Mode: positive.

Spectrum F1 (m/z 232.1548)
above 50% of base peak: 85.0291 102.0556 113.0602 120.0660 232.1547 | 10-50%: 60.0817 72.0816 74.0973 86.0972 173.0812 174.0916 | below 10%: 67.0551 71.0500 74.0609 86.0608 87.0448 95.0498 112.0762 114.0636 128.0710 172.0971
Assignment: CAR 4:0, C11H21NO4, [M+H]+; acylcarnitine by its class-specific fragments. Branching and the place of the chain on the backbone are not determined. Observed at 5.0 min.
Peaks: 232.1547 precursor; 173.0812 C8H13O4+ (C3H9N lost); 172.0971 C8H14NO3+ (C3H8O lost); 128.0710 C6H10NO2+; 120.0660 C4H10NO3+; 113.0602 C6H9O2+; 112.0762 C6H10NO+; 102.0556 C4H8NO2+; 95.0498 C6H7O+; 87.0448 C4H7O2+; 86.0972 C5H12N+; 86.0608 C4H8NO+; 85.0291 C4H5O2+; 74.0973 C4H12N+; 74.0609 C3H8NO+; 72.0816 C4H10N+; 71.0500 C4H7O+; 67.0551 C5H7+; 60.0817 C3H10N+

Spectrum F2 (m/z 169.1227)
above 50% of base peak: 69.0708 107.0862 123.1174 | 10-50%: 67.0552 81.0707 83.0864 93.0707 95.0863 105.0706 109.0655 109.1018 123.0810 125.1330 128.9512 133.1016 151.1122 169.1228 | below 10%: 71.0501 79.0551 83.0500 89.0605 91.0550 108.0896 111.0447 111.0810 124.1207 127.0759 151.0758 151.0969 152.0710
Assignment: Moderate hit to 6-[(2Z)-pent-2-en-1-yl]oxan-2-one, C1CCC(=O)OC1CC=CCC; C10H16O2 as [M+H]+. The formula is firmer than the structure. Observed at 31.8 min.
Peaks: 169.1228 precursor; 151.1122 C10H15O+ (H2O lost); 133.1016 C10H13+ (2 H2O lost); 127.0759 C7H11O2+ (C3H6 lost); 123.1174 C9H15+ (CH2O2 lost); 123.0810 C8H11O+ (C2H6O lost); 111.0810 C7H11O+ (C3H6O lost); 111.0447 C6H7O2+ (C4H10 lost); 109.1018 C8H13+ (C2H4O2 lost); 109.0655 C7H9O+ (C3H8O lost); 107.0862 C8H11+ (C2H6O2 lost); 105.0706 C8H9+ (C2H8O2 lost); 95.0863 C7H11+ (C3H6O2 lost); 93.0707 C7H9+ (C3H8O2 lost); 91.0550 C7H7+ (C3H10O2 lost); 83.0864 C6H11+ (C4H6O2 lost); 83.0500 C5H7O+ (C5H10O lost); 81.0707 C6H9+ (C4H8O2 lost); 79.0551 C6H7+ (C4H10O2 lost); 71.0501 C4H7O+ (C6H10O lost); 69.0708 C5H9+; 67.0552 C5H7+

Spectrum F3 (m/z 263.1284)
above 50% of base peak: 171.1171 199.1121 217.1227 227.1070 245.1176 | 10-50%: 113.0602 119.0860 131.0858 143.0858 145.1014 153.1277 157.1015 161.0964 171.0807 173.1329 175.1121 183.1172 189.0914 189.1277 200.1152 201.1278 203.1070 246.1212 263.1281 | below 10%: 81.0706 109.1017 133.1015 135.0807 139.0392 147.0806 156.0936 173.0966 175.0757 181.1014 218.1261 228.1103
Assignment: Formula C15H18O4, ion [M+H]+. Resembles Psilostachyin B (C=C1C(=O)OC2C1CCC(C)=C1CCC(=O)OC12C) but not peak for peak; possibly an isomer. Could also be CC1C(=O)OC2C3=C(CO)C(=O)C=CC3(C)CCC12. Observed at 33.1 min.
Peaks: 263.1281 precursor; 245.1176 C15H17O3+ (H2O lost); 227.1070 C15H15O2+ (2 H2O lost); 217.1227 C14H17O2+ (CH2O2 lost); 203.1070 C13H15O2+ (C2H4O2 lost); 201.1278 C14H17O+ (CH2O3 lost); 199.1121 C14H15O+ (CH2O2 + H2O lost); 189.1277 C13H17O+ (C2H2O3 lost); 189.0914 C12H13O2+ (C3H6O2 lost); 183.1172 C14H15+ (CH4O4 lost); 181.1014 C14H13+ (CH6O4 lost); 175.1121 C12H15O+ (C3H4O3 lost); 175.0757 C11H11O2+ (C4H8O2 lost); 173.0966 C12H13O+ (C3H6O3 lost); 171.1171 C13H15+ (C2H4O4 lost); 161.0964 C11H13O+; 157.1015 C12H13+; 147.0806 C10H11O+; 145.1014 C11H13+; 143.0858 C11H11+; 131.0858 C10H11+; 119.0860 C9H11+

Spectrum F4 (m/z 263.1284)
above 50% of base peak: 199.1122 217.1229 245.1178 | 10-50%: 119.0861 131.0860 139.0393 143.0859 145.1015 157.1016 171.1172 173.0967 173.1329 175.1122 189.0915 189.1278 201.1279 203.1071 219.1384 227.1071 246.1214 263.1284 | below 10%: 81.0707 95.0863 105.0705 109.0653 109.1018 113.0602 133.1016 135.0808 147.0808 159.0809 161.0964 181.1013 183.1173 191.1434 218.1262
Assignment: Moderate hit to Psilostachyin B, C=C1C(=O)OC2C1CCC(C)=C1CCC(=O)OC12C; C15H18O4 as [M+H]+. The formula is firmer than the structure. Ambiguous: CC1C(=O)OC2C3=C(CO)C(=O)C=CC3(C)CCC12 fits too. Observed at 33.5 min.
Peaks: 263.1284 precursor; 245.1178 C15H17O3+ (H2O lost); 227.1071 C15H15O2+ (2 H2O lost); 217.1229 C14H17O2+ (CH2O2 lost); 203.1071 C13H15O2+ (C2H4O2 lost); 201.1279 C14H17O+ (CH2O3 lost); 199.1122 C14H15O+ (CH2O2 + H2O lost); 189.1278 C13H17O+ (C2H2O3 lost); 189.0915 C12H13O2+ (C3H6O2 lost); 183.1173 C14H15+ (CH4O4 lost); 181.1013 C14H13+ (CH6O4 lost); 175.1122 C12H15O+ (C3H4O3 lost); 173.0967 C12H13O+ (C3H6O3 lost); 171.1172 C13H15+ (C2H4O4 lost); 161.0964 C11H13O+; 157.1016 C12H13+; 147.0808 C10H11O+; 145.1015 C11H13+; 143.0859 C11H11+; 131.0860 C10H11+; 119.0861 C9H11+

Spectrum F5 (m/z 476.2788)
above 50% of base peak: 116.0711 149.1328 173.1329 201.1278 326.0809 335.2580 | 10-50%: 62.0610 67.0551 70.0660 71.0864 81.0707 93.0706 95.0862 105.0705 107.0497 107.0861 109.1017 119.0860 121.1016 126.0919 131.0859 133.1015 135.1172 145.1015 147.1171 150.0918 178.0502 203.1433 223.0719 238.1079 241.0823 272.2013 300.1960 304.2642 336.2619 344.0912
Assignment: Lipid: LPE 18:3 (C23H42NO7P, [M+H]+). Observed at 37.8 min.
Peaks: 304.2642 C20H34NO+; 300.1960 C12H31NO5P+; 238.1079 C12H16NO4+; 203.1433 C14H19O+; 201.1278 C14H17O+; 178.0502 C9H8NO3+; 150.0918 C9H12NO+; 149.1328 C11H17+; 147.1171 C11H15+; 145.1015 C11H13+; 133.1015 C10H13+; 131.0859 C10H11+; 126.0919 C7H12NO+; 121.1016 C9H13+; 119.0860 C9H11+; 116.0711 C5H10NO2+; 109.1017 C8H13+; 107.0861 C8H11+; 107.0497 C7H7O+; 105.0705 C8H9+; 95.0862 C7H11+; 93.0706 C7H9+; 81.0707 C6H9+; 71.0864 C5H11+; 70.0660 C4H8N+; 67.0551 C5H7+; 62.0610 C2H8NO+

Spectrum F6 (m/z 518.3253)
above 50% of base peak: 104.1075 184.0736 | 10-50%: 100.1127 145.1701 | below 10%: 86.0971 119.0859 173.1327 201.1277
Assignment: Fragments are those of a lysophosphatidylcholine. Mass fits LPC 18:3, C26H48NO7P, as [M+H]+. Observed at 38.2 min.
Peaks: 201.1277 C14H17O+; 184.0736 C5H15NO4P+; 119.0859 C9H11+; 104.1075 C5H14NO+; 100.1127 C6H14N+; 86.0971 C5H12N+

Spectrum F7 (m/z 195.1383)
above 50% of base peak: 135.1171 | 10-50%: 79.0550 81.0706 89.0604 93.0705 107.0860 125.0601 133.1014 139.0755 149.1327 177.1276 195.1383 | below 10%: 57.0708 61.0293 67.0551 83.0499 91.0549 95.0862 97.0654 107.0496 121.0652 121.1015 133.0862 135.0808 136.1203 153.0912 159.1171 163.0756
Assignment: C12H20O3, seen as [M+H-H2O]+. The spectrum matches Dihydrojasmonic Acid, CCCCCC1C(=O)CCC1CC(=O)O (MSI level 2). A positional isomer or stereoisomer could give the same spectrum. Observed at 38.5 min.
Peaks: 195.1383 precursor; 177.1276 C12H17O+ (H2O lost); 159.1171 C12H15+ (2 H2O lost); 153.0912 C9H13O2+ (C3H6 lost); 149.1327 C11H17+ (CH2O2 lost); 139.0755 C8H11O2+ (C4H8 lost); 135.0808 C9H11O+ (C3H8O lost); 133.1014 C10H13+ (C2H6O2 lost); 125.0601 C7H9O2+ (C5H10 lost); 121.1015 C9H13+ (C3H6O2 lost); 121.0652 C8H9O+ (C4H10O lost); 107.0860 C8H11+ (C4H8O2 lost); 107.0496 C7H7O+ (C5H12O lost); 97.0654 C6H9O+ (C6H10O lost); 95.0862 C7H11+; 93.0705 C7H9+; 91.0549 C7H7+; 83.0499 C5H7O+; 81.0706 C6H9+; 79.0550 C6H7+; 67.0551 C5H7+; 61.0293 C2H5O2+; 57.0708 C4H9+ (*CCCC)

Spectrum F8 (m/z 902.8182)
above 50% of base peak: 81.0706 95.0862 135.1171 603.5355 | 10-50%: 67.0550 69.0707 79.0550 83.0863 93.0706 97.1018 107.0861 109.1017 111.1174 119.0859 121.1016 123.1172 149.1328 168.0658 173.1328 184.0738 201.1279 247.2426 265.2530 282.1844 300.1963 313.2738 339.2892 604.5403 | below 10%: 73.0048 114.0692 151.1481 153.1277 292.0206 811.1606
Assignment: Precursor ion composition C57H108NO6+; no structure assigned. Observed at 40.4 min.
Peaks: 603.5355 C39H71O4+; 313.2738 C19H37O3+; 300.1963 C19H26NO2+; 282.1844 C16H26O4+•; 265.2530 C18H33O+; 247.2426 C18H31+; 201.1279 C14H17O+; 184.0738 C9H12O4+•; 168.0658 C8H10NO3+; 153.1277 C10H17O+; 151.1481 C11H19+; 149.1328 C11H17+; 123.1172 C9H15+; 121.1016 C9H13+; 119.0859 C9H11+; 111.1174 C8H15+; 109.1017 C8H13+; 107.0861 C8H11+; 97.1018 C7H13+; 95.0862 C7H11+; 93.0706 C7H9+; 83.0863 C6H11+; 81.0706 C6H9+; 79.0550 C6H7+; 69.0707 C5H9+; 67.0550 C5H7+

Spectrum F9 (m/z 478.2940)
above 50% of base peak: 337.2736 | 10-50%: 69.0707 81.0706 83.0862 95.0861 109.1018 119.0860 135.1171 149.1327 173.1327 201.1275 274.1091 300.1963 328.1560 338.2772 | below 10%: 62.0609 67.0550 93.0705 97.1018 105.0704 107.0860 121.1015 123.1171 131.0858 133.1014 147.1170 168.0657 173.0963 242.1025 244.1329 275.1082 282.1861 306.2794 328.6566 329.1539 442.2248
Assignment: [M+H]+ of LPE 18:2, C23H44NO7P (rule-based lipid annotation). Observed at 40.5 min.
Peaks: 306.2794 C20H36NO+; 244.1329 C8H23NO5P+; 201.1275 C14H17O+; 173.0963 C12H13O+; 168.0657 C8H10NO3+; 149.1327 C11H17+; 147.1170 C11H15+; 133.1014 C10H13+; 131.0858 C10H11+; 123.1171 C9H15+; 121.1015 C9H13+; 119.0860 C9H11+; 109.1018 C8H13+; 107.0860 C8H11+; 105.0704 C8H9+; 97.1018 C7H13+; 95.0861 C7H11+; 93.0705 C7H9+; 83.0862 C6H11+; 81.0706 C6H9+; 69.0707 C5H9+; 67.0550 C5H7+; 62.0609 C2H8NO+

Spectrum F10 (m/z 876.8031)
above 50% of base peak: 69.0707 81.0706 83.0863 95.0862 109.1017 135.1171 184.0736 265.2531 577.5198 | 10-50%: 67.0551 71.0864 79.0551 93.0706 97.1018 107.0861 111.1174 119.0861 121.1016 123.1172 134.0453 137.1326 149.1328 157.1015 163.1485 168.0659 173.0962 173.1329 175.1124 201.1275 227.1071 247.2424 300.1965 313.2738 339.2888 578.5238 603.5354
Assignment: The ion is best explained as C55H106NO6+. Observed at 40.6 min.
Peaks: 603.5354 C39H71O4+; 577.5198 C37H69O4+; 313.2738 C19H37O3+; 300.1965 C19H26NO2+; 265.2531 C18H33O+; 247.2424 C18H31+; 227.1071 C15H15O2+; 201.1275 C14H17O+; 184.0736 C9H12O4+•; 175.1124 C12H15O+; 173.0962 C12H13O+; 168.0659 C8H10NO3+; 163.1485 C12H19+; 157.1015 C12H13+; 149.1328 C11H17+; 137.1326 C10H17+; 134.0453 C4H8NO4+; 123.1172 C9H15+; 121.1016 C9H13+; 119.0861 C9H11+; 111.1174 C8H15+; 109.1017 C8H13+; 107.0861 C8H11+; 97.1018 C7H13+; 95.0862 C7H11+; 93.0706 C7H9+; 83.0863 C6H11+; 81.0706 C6H9+; 79.0551 C6H7+; 71.0864 C5H11+; 69.0707 C5H9+; 67.0551 C5H7+

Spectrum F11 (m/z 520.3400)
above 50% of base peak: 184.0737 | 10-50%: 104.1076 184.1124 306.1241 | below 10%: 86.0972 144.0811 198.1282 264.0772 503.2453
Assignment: Lipid: LPC 18:2 (C26H50NO7P, [M+H]+). Observed at 41.2 min.
Peaks: 198.1282 C14H16N+; 184.1124 C13H14N+; 184.0737 C5H15NO4P+; 144.0811 C10H10N+; 104.1076 C5H14NO+; 86.0972 C5H12N+

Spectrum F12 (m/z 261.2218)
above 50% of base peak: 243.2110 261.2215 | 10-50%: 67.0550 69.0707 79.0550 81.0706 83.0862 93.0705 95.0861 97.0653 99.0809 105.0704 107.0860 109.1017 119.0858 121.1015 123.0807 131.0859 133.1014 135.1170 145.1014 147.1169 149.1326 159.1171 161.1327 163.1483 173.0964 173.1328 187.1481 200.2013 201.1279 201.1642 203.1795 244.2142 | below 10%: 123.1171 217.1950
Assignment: [M+H-H2O]+ of FA 18:3, C18H30O2; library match, given at the level the spectrum supports. Observed at 41.4 min.
Peaks: 261.2215 precursor; 243.2110 C18H27+ (H2O lost); 217.1950 C16H25+ (C2H4O lost); 203.1795 C15H23+ (C3H6O lost); 201.1642 C15H21+ (C3H8O lost); 187.1481 C14H19+ (C4H10O lost); 163.1483 C12H19+ (C6H10O lost); 161.1327 C12H17+; 159.1171 C12H15+; 149.1326 C11H17+; 147.1169 C11H15+; 145.1014 C11H13+; 133.1014 C10H13+; 131.0859 C10H11+; 123.1171 C9H15+; 123.0807 C8H11O+; 121.1015 C9H13+; 119.0858 C9H11+; 109.1017 C8H13+; 107.0860 C8H11+; 105.0704 C8H9+; 97.0653 C6H9O+; 95.0861 C7H11+; 93.0705 C7H9+; 83.0862 C6H11+; 81.0706 C6H9+; 79.0550 C6H7+; 69.0707 C5H9+; 67.0550 C5H7+

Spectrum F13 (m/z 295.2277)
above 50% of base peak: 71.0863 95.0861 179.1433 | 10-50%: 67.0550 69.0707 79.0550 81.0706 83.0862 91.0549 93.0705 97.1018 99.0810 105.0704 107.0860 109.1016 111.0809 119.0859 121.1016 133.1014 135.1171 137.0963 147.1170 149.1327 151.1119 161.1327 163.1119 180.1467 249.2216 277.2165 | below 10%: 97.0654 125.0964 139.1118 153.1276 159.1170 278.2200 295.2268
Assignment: C18H30O3, seen as [M+H]+: FA 18:3;O. The places of the oxygens and of any double bond are not determined. Observed at 42.3 min.
Peaks: 295.2268 precursor; 277.2165 C18H29O2+ (H2O lost); 179.1433 C12H19O+; 163.1119 C11H15O+; 161.1327 C12H17+; 159.1170 C12H15+; 151.1119 C10H15O+; 149.1327 C11H17+; 147.1170 C11H15+; 137.0963 C9H13O+; 133.1014 C10H13+; 121.1016 C9H13+; 119.0859 C9H11+; 109.1016 C8H13+; 107.0860 C8H11+; 105.0704 C8H9+; 99.0810 C6H11O+; 97.1018 C7H13+; 97.0654 C6H9O+; 95.0861 C7H11+; 93.0705 C7H9+; 91.0549 C7H7+; 83.0862 C6H11+; 81.0706 C6H9+; 79.0550 C6H7+; 71.0863 C5H11+; 69.0707 C5H9+; 67.0550 C5H7+

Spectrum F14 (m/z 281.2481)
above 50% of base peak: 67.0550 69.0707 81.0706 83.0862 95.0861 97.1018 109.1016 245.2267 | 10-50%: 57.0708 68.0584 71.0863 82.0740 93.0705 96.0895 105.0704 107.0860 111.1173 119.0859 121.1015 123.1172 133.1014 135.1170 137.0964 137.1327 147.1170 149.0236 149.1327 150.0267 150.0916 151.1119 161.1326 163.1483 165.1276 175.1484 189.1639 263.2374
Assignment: Lipid FA 18:2 (C18H32O2, [M+H]+), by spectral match. Observed at 42.7 min.
Peaks: 263.2374 C18H31O+ (H2O lost); 245.2267 C18H29+ (2 H2O lost); 165.1276 C11H17O+; 163.1483 C12H19+; 151.1119 C10H15O+; 149.1327 C11H17+; 147.1170 C11H15+; 137.1327 C10H17+; 137.0964 C9H13O+; 133.1014 C10H13+; 123.1172 C9H15+; 121.1015 C9H13+; 119.0859 C9H11+; 111.1173 C8H15+; 109.1016 C8H13+; 107.0860 C8H11+; 105.0704 C8H9+; 97.1018 C7H13+; 95.0861 C7H11+; 93.0705 C7H9+; 83.0862 C6H11+; 81.0706 C6H9+; 71.0863 C5H11+; 69.0707 C5H9+; 67.0550 C5H7+; 57.0708 C4H9+

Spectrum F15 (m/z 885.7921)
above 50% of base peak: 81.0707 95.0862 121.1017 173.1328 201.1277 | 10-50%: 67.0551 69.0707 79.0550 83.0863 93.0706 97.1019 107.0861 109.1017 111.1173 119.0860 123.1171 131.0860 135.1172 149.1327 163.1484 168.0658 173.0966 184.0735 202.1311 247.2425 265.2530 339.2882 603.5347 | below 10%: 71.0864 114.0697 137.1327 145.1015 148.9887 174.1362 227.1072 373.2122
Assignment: C57H105O6+ fits the precursor and fragments; [M+H]+ of C57H104O6. Structure not assigned. Observed at 42.8 min.
Peaks: 603.5347 C39H71O4+; 265.2530 C18H33O+; 247.2425 C18H31+; 227.1072 C15H15O2+; 201.1277 C14H17O+; 184.0735 C9H12O4+•; 173.0966 C12H13O+; 163.1484 C12H19+; 149.1327 C11H17+; 145.1015 C11H13+; 137.1327 C10H17+; 131.0860 C10H11+; 123.1171 C9H15+; 121.1017 C9H13+; 119.0860 C9H11+; 111.1173 C8H15+; 109.1017 C8H13+; 107.0861 C8H11+; 97.1019 C7H13+; 95.0862 C7H11+; 93.0706 C7H9+; 83.0863 C6H11+; 81.0707 C6H9+; 79.0550 C6H7+; 71.0864 C5H11+; 69.0707 C5H9+; 67.0551 C5H7+

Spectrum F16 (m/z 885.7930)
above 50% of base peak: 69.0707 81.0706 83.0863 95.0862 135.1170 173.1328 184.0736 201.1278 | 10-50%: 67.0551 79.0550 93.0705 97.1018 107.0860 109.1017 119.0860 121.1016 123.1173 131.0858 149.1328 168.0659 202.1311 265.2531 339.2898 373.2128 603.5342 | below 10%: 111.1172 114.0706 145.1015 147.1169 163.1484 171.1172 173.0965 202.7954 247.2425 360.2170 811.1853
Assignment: Best formula C57H104O6 as [M+H]+; not identified further. Observed at 43.1 min.
Peaks: 339.2898 C21H39O3+; 265.2531 C18H33O+; 247.2425 C18H31+; 201.1278 C14H17O+; 184.0736 C9H12O4+•; 173.0965 C12H13O+; 171.1172 C13H15+; 163.1484 C12H19+; 149.1328 C11H17+; 147.1169 C11H15+; 145.1015 C11H13+; 131.0858 C10H11+; 123.1173 C9H15+; 121.1016 C9H13+; 119.0860 C9H11+; 111.1172 C8H15+; 109.1017 C8H13+; 107.0860 C8H11+; 97.1018 C7H13+; 95.0862 C7H11+; 93.0705 C7H9+; 83.0863 C6H11+; 81.0706 C6H9+; 79.0550 C6H7+; 69.0707 C5H9+; 67.0551 C5H7+

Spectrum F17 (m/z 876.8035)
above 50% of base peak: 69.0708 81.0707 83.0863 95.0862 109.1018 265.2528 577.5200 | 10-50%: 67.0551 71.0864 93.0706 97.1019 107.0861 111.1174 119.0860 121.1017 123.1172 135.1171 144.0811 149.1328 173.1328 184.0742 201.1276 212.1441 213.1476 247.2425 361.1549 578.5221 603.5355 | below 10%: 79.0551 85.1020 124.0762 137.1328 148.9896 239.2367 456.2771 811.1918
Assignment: Precursor ion composition C55H106NO6+; no structure assigned. Observed at 43.5 min.
Peaks: 603.5355 C39H71O4+; 577.5200 C37H69O4+; 265.2528 C18H33O+; 247.2425 C18H31+; 212.1441 C15H18N+; 201.1276 C14H17O+; 184.0742 C9H12O4+•; 149.1328 C11H17+; 144.0811 C10H10N+; 137.1328 C10H17+; 124.0762 C7H10NO+; 123.1172 C9H15+; 121.1017 C9H13+; 119.0860 C9H11+; 111.1174 C8H15+; 109.1018 C8H13+; 107.0861 C8H11+; 97.1019 C7H13+; 95.0862 C7H11+; 93.0706 C7H9+; 85.1020 C6H13+; 83.0863 C6H11+; 81.0707 C6H9+; 79.0551 C6H7+; 71.0864 C5H11+; 69.0708 C5H9+; 67.0551 C5H7+

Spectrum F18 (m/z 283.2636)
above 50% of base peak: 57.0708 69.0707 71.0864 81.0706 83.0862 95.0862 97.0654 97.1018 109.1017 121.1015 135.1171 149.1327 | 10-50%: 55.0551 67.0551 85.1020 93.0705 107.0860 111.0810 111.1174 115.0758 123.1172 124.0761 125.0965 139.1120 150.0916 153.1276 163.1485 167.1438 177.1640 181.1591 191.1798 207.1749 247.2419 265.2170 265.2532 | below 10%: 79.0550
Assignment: C18H34O2, seen as [M+H]+: FA 18:1. Observed at 43.9 min.
Peaks: 265.2532 C18H33O+ (H2O lost); 167.1438 C11H19O+; 149.1327 C11H17+; 139.1120 C9H15O+; 125.0965 C8H13O+; 123.1172 C9H15+; 121.1015 C9H13+; 111.1174 C8H15+; 111.0810 C7H11O+; 109.1017 C8H13+; 107.0860 C8H11+; 97.1018 C7H13+; 97.0654 C6H9O+; 95.0862 C7H11+; 93.0705 C7H9+; 85.1020 C6H13+; 83.0862 C6H11+; 81.0706 C6H9+; 79.0550 C6H7+; 71.0864 C5H11+; 69.0707 C5H9+; 67.0551 C5H7+; 57.0708 C4H9+; 55.0551 C4H7+

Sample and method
Organism or sample type: Aspergillus aculeatus
Acquired on: Q Exactive
Data set: FAC-MS A terreus
